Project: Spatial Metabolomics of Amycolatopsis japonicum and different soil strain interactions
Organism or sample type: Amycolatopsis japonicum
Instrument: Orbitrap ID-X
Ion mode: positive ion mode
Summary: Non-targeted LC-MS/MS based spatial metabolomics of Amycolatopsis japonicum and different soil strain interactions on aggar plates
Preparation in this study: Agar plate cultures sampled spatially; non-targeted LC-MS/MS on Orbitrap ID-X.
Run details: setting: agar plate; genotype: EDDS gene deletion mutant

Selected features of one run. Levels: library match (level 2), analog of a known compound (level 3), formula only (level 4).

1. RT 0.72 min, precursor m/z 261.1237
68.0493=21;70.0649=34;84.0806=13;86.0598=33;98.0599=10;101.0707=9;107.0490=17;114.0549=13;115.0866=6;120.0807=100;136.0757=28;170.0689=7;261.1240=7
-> The ion is C14H17N2O3+. Likely class: Carboxylic acids and derivatives. (p = 1.00).
Annotated peaks: 68.0493 = C4H6N+ | 70.0649 = C4H8N+ | 84.0806 = C5H10N+ | 86.0598 = C4H8NO+ | 98.0599 = C5H8NO+ | 101.0707 = C4H9N2O+ | 107.0490 = C7H7O+ | 114.0549 = C5H8NO2+ | 115.0866 = C5H11N2O+ | 120.0807 = C8H10N+ | 136.0757 = C8H10NO+ | 261.1240 = C14H17N2O3+ precursor

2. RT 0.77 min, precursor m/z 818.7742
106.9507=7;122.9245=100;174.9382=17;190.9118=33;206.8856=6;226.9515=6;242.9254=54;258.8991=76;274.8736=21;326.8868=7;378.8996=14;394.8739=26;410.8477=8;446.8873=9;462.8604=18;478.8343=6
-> No annotation.

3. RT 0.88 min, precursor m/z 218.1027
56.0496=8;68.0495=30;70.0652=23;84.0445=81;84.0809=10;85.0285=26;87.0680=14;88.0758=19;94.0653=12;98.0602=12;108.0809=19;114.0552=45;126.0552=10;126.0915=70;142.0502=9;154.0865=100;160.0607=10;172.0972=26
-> Likely formula C9H15NO5 ([M+H]+, ion C9H16NO5+). Likely class: Carboxylic acids and derivatives. (p = 0.91).
Annotated peaks: 56.0496 = C3H6N+ | 68.0495 = C4H6N+ | 70.0652 = C4H8N+ | 84.0445 = C4H6NO+ | 84.0809 = C5H10N+ | 85.0285 = C4H5O2+ | 88.0758 = C4H10NO+ | 94.0653 = C6H8N+ | 98.0602 = C5H8NO+ | 108.0809 = C7H10N+ | 114.0552 = C5H8NO2+ | 126.0552 = C6H8NO2+ | 126.0915 = C7H12NO+ | 142.0502 = C6H8NO3+ | 154.0865 = C8H12NO2+ | 160.0607 = C6H10NO4+ | 172.0972 = C8H14NO3+
Structure candidates for C9H15NO5 [M+H]+, most likely first: CC(=O)C(C)NC(CCC(=O)O)C(=O)O (in silico): 0.18 | none of these: 0.82

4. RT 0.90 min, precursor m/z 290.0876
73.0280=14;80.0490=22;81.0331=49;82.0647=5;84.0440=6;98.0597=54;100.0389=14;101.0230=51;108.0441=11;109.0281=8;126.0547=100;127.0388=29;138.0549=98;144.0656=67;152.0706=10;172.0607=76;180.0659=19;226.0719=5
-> Likely formula C11H15NO8 ([M+H]+, ion C11H16NO8+). Likely class: Carboxylic acids and derivatives. (p = 0.84).
Annotated peaks: 73.0280 = C3H5O2+ | 80.0490 = C5H6N+ | 81.0331 = C5H5O+ | 82.0647 = C5H8N+ | 84.0440 = C4H6NO+ | 98.0597 = C5H8NO+ | 100.0389 = C4H6NO2+ | 101.0230 = C4H5O3+ | 108.0441 = C6H6NO+ | 109.0281 = C6H5O2+ | 126.0547 = C6H8NO2+ | 127.0388 = C6H7O3+ | 138.0549 = C7H8NO2+ | 144.0656 = C6H10NO3+ | 152.0706 = C8H10NO2+ | 172.0607 = C7H10NO4+ | 180.0659 = C9H10NO3+
Structure candidates for C11H15NO8 [M+H]+, most likely first: 2-succinylamino-6-oxoheptanedioic acid, O=C(O)CCC(=O)NC(CCCC(=O)C(=O)O)C(=O)O: 0.48 | none of these: 0.52

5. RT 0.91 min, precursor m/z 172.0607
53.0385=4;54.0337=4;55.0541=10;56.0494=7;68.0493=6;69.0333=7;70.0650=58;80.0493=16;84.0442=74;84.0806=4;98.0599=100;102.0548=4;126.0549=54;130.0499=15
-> The ion is C7H10NO4+. (p = 1.00).
Annotated peaks: 53.0385 = C4H5+ | 54.0337 = C3H4N+ | 55.0541 = C4H7+ | 56.0494 = C3H6N+ | 68.0493 = C4H6N+ | 69.0333 = C4H5O+ | 70.0650 = C4H8N+ | 80.0493 = C5H6N+ | 84.0442 = C4H6NO+ | 84.0806 = C5H10N+ | 98.0599 = C5H8NO+ | 102.0548 = C4H8NO2+ | 126.0549 = C6H8NO2+ | 130.0499 = C5H8NO3+

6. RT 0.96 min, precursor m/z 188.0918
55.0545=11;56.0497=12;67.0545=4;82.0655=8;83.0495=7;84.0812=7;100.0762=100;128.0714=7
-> The ion is C8H14NO4+. Likely class: Carboxylic acids and derivatives. (p = 1.00).
Annotated peaks: 55.0545 = C4H7+ | 56.0497 = C3H6N+ | 67.0545 = C5H7+ | 82.0655 = C5H8N+ | 83.0495 = C5H7O+ | 84.0812 = C5H10N+ | 100.0762 = C5H10NO+ | 128.0714 = C6H10NO2+

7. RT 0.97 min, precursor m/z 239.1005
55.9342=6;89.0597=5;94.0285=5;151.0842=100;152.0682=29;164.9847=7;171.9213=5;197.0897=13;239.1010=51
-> 2,5-Bis(acetylamino)pentanoic acid, CC(=O)NCCCC(NC(C)=O)C(=O)O; C9H16N2O4, [M+Na]+. No standard was run. Likely class: Carboxylic acids and derivatives. (p = 0.93).
Annotated peaks: 89.0597 = C4H9O2+ | 94.0285 = C5H4NO+ | 151.0842 = C6H12N2NaO+ | 152.0682 = C6H11NNaO2+ | 197.0897 = C7H14N2NaO3+ | 239.1010 = C9H16N2NaO4+ precursor
Structure candidates for C9H16N2O4 [M+Na]+, most likely first: 2,5-Bis(acetylamino)pentanoic acid, CC(=O)NCCCC(NC(C)=O)C(=O)O: 0.93 | none of these: 0.07

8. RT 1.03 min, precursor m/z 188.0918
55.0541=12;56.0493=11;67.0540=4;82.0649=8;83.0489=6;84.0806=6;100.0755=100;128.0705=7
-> The ion is C8H14NO4+. Likely class: Carboxylic acids and derivatives. (p = 1.00).
Annotated peaks: 55.0541 = C4H7+ | 56.0493 = C3H6N+ | 67.0540 = C5H7+ | 82.0649 = C5H8N+ | 83.0489 = C5H7O+ | 84.0806 = C5H10N+ | 100.0755 = C5H10NO+ | 128.0705 = C6H10NO2+

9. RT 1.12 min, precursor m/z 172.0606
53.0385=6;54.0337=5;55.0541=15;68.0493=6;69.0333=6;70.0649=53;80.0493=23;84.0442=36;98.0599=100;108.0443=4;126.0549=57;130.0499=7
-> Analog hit: 2,6-Piperidinedicarboxylic acid | O=C(O)C1CCCC(C(=O)O)N1 | [M+H]+ | delta -2.0157 | -H2. So [M+H]+ of C7H9NO4. Treat the relationship as a lead only.
Annotated peaks: 53.0385 = C4H5+ | 55.0541 = C4H7+ | 68.0493 = C4H6N+ | 69.0333 = C4H5O+ | 70.0649 = C4H8N+ | 80.0493 = C5H6N+ | 98.0599 = C5H8NO+ | 126.0549 = C6H8NO2+

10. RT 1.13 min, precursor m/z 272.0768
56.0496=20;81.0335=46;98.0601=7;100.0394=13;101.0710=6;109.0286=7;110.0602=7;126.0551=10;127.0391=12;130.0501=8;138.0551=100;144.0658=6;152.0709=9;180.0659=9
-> The ion is C11H14NO7+. Likely class: Carboxylic acids and derivatives. (p = 1.00).
Annotated peaks: 56.0496 = C3H6N+ | 81.0335 = C5H5O+ | 98.0601 = C5H8NO+ | 100.0394 = C4H6NO2+ | 109.0286 = C6H5O2+ | 110.0602 = C6H8NO+ | 126.0551 = C6H8NO2+ | 127.0391 = C6H7O3+ | 130.0501 = C5H8NO3+ | 138.0551 = C7H8NO2+ | 144.0658 = C6H10NO3+ | 152.0709 = C8H10NO2+ | 180.0659 = C9H10NO3+
Structure candidates, most likely first: 2-succinylamino-6-oxoheptanedioic acid, O=C(O)CCC(=O)NC(CCCC(=O)C(=O)O)C(=O)O as [M+H-H2O]+: 0.25 | 2-(2,5-dioxopyrrolidin-1-yl)-6-oxoheptanedioic acid, O=C(O)C(=O)CCCC(C(=O)O)N1C(=O)CCC1=O as [M+H]+: 0.10 | none of these: 0.65

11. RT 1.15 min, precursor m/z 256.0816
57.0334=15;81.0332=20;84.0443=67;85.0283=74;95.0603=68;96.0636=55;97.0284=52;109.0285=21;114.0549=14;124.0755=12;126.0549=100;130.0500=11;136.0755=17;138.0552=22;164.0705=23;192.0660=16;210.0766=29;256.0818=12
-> The ion is C11H14NO6+. (p = 0.99).
Annotated peaks: 57.0334 = C3H5O+ | 81.0332 = C5H5O+ | 84.0443 = C4H6NO+ | 85.0283 = C4H5O2+ | 97.0284 = C5H5O2+ | 109.0285 = C6H5O2+ | 114.0549 = C5H8NO2+ | 124.0755 = C7H10NO+ | 126.0549 = C6H8NO2+ | 130.0500 = C5H8NO3+ | 136.0755 = C8H10NO+ | 138.0552 = C7H8NO2+ | 164.0705 = C9H10NO2+ | 192.0660 = C10H10NO3+ | 210.0766 = C10H12NO4+ | 256.0818 = C11H14NO6+ precursor

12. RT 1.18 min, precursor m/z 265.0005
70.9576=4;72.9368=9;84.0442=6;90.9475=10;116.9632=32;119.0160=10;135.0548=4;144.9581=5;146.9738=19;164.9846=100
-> Unknown.

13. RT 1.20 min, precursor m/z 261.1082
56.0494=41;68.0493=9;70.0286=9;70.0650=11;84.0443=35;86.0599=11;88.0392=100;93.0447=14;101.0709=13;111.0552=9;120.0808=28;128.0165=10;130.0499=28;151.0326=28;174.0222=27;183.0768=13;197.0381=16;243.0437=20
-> Likely formula C10H16N2O6 ([M+H]+, ion C10H17N2O6+). Likely class: Carboxylic acids and derivatives. (p = 0.98).
Annotated peaks: 56.0494 = C3H6N+ | 68.0493 = C4H6N+ | 70.0286 = C3H4NO+ | 70.0650 = C4H8N+ | 84.0443 = C4H6NO+ | 86.0599 = C4H8NO+ | 88.0392 = C3H6NO2+ | 93.0447 = C5H5N2+ | 101.0709 = C4H9N2O+ | 111.0552 = C5H7N2O+ | 120.0808 = C8H10N+ | 130.0499 = C5H8NO3+ | 183.0768 = C8H11N2O3+

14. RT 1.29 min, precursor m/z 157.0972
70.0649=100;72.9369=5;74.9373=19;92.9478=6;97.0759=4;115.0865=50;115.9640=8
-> The ion is C7H13N2O2+. (p = 1.00).
Annotated peaks: 70.0649 = C4H8N+ | 97.0759 = C5H9N2+ | 115.0865 = C5H11N2O+

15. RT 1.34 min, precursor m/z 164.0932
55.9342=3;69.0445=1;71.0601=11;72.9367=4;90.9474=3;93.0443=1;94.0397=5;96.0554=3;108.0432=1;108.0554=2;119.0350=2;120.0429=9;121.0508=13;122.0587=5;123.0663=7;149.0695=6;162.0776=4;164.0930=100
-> Tentative: 6-dimethylaminopurine (C7H9N5, [M+H]+), CN(C)c1ncnc2nc[nH]c12, or a close isomer. Class: Imidazopyrimidines.
Annotated peaks: 71.0601 = C3H7N2+ | 94.0397 = C4H4N3+ | 96.0554 = C4H6N3+ | 120.0429 = C5H4N4+• | 121.0508 = C5H5N4+ | 122.0587 = C5H6N4+• | 123.0663 = C5H7N4+ | 149.0695 = C6H7N5+• | 164.0930 = C7H10N5+ precursor

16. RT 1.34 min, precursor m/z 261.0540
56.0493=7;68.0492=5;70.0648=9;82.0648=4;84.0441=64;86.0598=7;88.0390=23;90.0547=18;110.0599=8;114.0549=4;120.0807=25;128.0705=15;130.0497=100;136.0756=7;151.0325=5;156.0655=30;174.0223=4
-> Likely formula C9H12N2O5S ([M+H]+, ion C9H13N2O5S+). Likely class: Carboxylic acids and derivatives. (p = 0.82).
Annotated peaks: 56.0493 = C3H6N+ | 68.0492 = C4H6N+ | 70.0648 = C4H8N+ | 82.0648 = C5H8N+ | 84.0441 = C4H6NO+ | 86.0598 = C4H8NO+ | 88.0390 = C3H6NO2+ | 90.0547 = C3H8NO2+ | 110.0599 = C6H8NO+ | 114.0549 = C5H8NO2+ | 120.0807 = C8H10N+ | 128.0705 = C6H10NO2+ | 130.0497 = C5H8NO3+ | 136.0756 = C8H10NO+ | 151.0325 = C7H7N2S+ | 156.0655 = C7H10NO3+ | 174.0223 = C6H8NO3S+

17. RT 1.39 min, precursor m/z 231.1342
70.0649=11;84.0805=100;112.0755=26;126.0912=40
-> Likely formula C10H18N2O4 ([M+H]+, ion C10H19N2O4+). Likely class: Carboxylic acids and derivatives. (p = 0.98).
Annotated peaks: 70.0649 = C4H8N+ | 84.0805 = C5H10N+ | 112.0755 = C6H10NO+ | 126.0912 = C7H12NO+
Structure candidates for C10H18N2O4 [M+H]+, most likely first: N,N'-Diacetyl-lysine, CC(=O)NCCCCC(NC(C)=O)C(=O)O: 0.43 | none of these: 0.57

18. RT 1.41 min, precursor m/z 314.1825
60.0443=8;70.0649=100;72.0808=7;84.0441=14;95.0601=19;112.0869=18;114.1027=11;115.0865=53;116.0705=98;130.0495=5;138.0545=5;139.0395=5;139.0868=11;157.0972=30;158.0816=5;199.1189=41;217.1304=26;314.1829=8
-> Likely formula C13H23N5O4 ([M+H]+, ion C13H24N5O4+). Likely class: Polypeptides. (p = 0.99).
Annotated peaks: 60.0443 = C2H6NO+ | 70.0649 = C4H8N+ | 72.0808 = C4H10N+ | 84.0441 = C4H6NO+ | 95.0601 = C5H7N2+ | 112.0869 = C5H10N3+ | 114.1027 = C5H12N3+ | 115.0865 = C5H11N2O+ | 116.0705 = C5H10NO2+ | 130.0495 = C5H8NO3+ | 138.0545 = C7H8NO2+ | 139.0395 = C7H7O3+ | 139.0868 = C7H11N2O+ | 157.0972 = C7H13N2O2+ | 158.0816 = C7H12NO3+ | 199.1189 = C8H15N4O2+ | 314.1829 = C13H24N5O4+ precursor
Structure candidates for C13H23N5O4 [M+H]+, most likely first: CC(=O)NC(CCCNC(=N)N)C(=O)N1CCCC1C(=O)O (in silico): 0.21 | none of these: 0.79

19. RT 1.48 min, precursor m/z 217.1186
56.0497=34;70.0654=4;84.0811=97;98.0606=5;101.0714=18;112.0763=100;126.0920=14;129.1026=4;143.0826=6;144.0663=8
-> Likely formula C9H16N2O4 ([M+H]+, ion C9H17N2O4+). Likely class: Carboxylic acids and derivatives. (p = 0.96).
Annotated peaks: 56.0497 = C3H6N+ | 70.0654 = C4H8N+ | 84.0811 = C5H10N+ | 98.0606 = C5H8NO+ | 101.0714 = C4H9N2O+ | 112.0763 = C6H10NO+ | 126.0920 = C7H12NO+ | 129.1026 = C6H13N2O+ | 144.0663 = C6H10NO3+
Structure candidates for C9H16N2O4 [M+H]+, most likely first: 2,5-Bis(acetylamino)pentanoic acid, CC(=O)NCCCC(NC(C)=O)C(=O)O: 0.08 | CCC(=O)NCCC(NC(C)=O)C(=O)O (in silico): 0.03 | none of these: 0.89

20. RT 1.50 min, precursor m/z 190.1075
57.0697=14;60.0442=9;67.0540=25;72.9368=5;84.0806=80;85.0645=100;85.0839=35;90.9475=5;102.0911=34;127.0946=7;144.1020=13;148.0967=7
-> The ion is C8H16NO4+. (p = 1.00).
Annotated peaks: 57.0697 = C4H9+ | 60.0442 = C2H6NO+ | 67.0540 = C5H7+ | 84.0806 = C5H10N+ | 85.0645 = C5H9O+ | 102.0911 = C5H12NO+ | 144.1020 = C7H14NO2+ | 148.0967 = C6H14NO3+

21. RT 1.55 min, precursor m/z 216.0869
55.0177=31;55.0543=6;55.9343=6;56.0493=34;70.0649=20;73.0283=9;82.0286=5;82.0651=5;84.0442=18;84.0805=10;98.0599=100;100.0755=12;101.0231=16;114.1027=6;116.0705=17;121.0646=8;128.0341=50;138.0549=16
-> Likely formula C9H13NO5 ([M+H]+, ion C9H14NO5+). (p = 0.78).
Annotated peaks: 55.0177 = C3H3O+ | 55.0543 = C4H7+ | 56.0493 = C3H6N+ | 70.0649 = C4H8N+ | 73.0283 = C3H5O2+ | 82.0286 = C4H4NO+ | 82.0651 = C5H8N+ | 84.0442 = C4H6NO+ | 84.0805 = C5H10N+ | 98.0599 = C5H8NO+ | 100.0755 = C5H10NO+ | 101.0231 = C4H5O3+ | 116.0705 = C5H10NO2+ | 121.0646 = C8H9O+ | 128.0341 = C5H6NO3+ | 138.0549 = C7H8NO2+

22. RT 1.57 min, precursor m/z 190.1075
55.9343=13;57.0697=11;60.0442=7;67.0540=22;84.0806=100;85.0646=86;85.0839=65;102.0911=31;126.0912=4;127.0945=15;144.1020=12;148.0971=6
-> The ion is C8H16NO4+. (p = 1.00).
Annotated peaks: 57.0697 = C4H9+ | 60.0442 = C2H6NO+ | 67.0540 = C5H7+ | 84.0806 = C5H10N+ | 85.0646 = C5H9O+ | 102.0911 = C5H12NO+ | 126.0912 = C7H12NO+ | 144.1020 = C7H14NO2+ | 148.0971 = C6H14NO3+

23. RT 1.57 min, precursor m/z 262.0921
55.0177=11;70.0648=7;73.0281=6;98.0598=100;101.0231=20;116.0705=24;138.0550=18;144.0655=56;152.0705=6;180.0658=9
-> The ion is C10H16NO7+. Likely class: Carboxylic acids and derivatives. (p = 1.00).
Annotated peaks: 55.0177 = C3H3O+ | 70.0648 = C4H8N+ | 73.0281 = C3H5O2+ | 98.0598 = C5H8NO+ | 101.0231 = C4H5O3+ | 116.0705 = C5H10NO2+ | 138.0550 = C7H8NO2+ | 144.0655 = C6H10NO3+ | 152.0705 = C8H10NO2+ | 180.0658 = C9H10NO3+

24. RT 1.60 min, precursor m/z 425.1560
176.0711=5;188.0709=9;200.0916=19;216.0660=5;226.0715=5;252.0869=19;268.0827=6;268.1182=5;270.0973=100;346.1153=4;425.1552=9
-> No confident match or formula.

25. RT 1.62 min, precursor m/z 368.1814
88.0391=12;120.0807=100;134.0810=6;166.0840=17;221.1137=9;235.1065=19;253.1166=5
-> Likely formula C17H25N3O6 ([M+H]+, ion C17H26N3O6+). Likely class: Carboxylic acids and derivatives. (p = 0.98).
Annotated peaks: 88.0391 = C3H6NO2+ | 120.0807 = C8H10N+ | 134.0810 = C5H12NO3+ | 221.1137 = C8H17N2O5+ | 235.1065 = C12H15N2O3+

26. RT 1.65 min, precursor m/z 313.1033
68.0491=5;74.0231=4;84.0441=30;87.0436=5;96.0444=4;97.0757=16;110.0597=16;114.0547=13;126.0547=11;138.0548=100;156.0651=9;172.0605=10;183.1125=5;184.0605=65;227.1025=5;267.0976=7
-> The ion is C13H17N2O7+. Likely class: Carboxylic acids and derivatives. (p = 0.99).
Annotated peaks: 68.0491 = C4H6N+ | 74.0231 = C2H4NO2+ | 84.0441 = C4H6NO+ | 87.0436 = C4H7O2+ | 96.0444 = C5H6NO+ | 97.0757 = C5H9N2+ | 110.0597 = C6H8NO+ | 114.0547 = C5H8NO2+ | 126.0547 = C6H8NO2+ | 138.0548 = C7H8NO2+ | 156.0651 = C7H10NO3+ | 172.0605 = C7H10NO4+ | 183.1125 = C9H15N2O2+ | 184.0605 = C8H10NO4+ | 227.1025 = C10H15N2O4+ | 267.0976 = C12H15N2O5+

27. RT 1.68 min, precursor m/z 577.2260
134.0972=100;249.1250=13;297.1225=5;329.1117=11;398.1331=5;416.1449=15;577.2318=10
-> Not annotated.

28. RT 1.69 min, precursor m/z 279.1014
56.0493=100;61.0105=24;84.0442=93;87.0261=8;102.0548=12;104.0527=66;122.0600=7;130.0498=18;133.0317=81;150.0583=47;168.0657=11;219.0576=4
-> Neutral formula C10H18N2O5S ([M+H]+); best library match gamma-Glutamylmethionine, SMILES CSCCC(NC(=O)CCC(N)C(=O)O)C(=O)O. Class: Carboxylic acids and derivatives.
Annotated peaks: 56.0493 = C3H6N+ | 61.0105 = C2H5S+ | 84.0442 = C4H6NO+ | 87.0261 = C4H7S+ | 102.0548 = C4H8NO2+ (piece *CCC(N)C(=O)O) | 104.0527 = C4H10NS+ | 122.0600 = C7H8NO+ | 130.0498 = C5H8NO3+ (piece *C(=O)CCC(N)C(=O)O) | 133.0317 = C5H9O2S+ (piece *C(CCSC)C(=O)O) | 150.0583 = C5H12NO2S+ (piece *NC(CCSC)C(=O)O) | 168.0657 = C8H10NO3+

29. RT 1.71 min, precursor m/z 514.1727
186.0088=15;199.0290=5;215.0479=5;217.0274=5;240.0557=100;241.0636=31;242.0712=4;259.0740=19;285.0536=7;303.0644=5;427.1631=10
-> Not annotated.
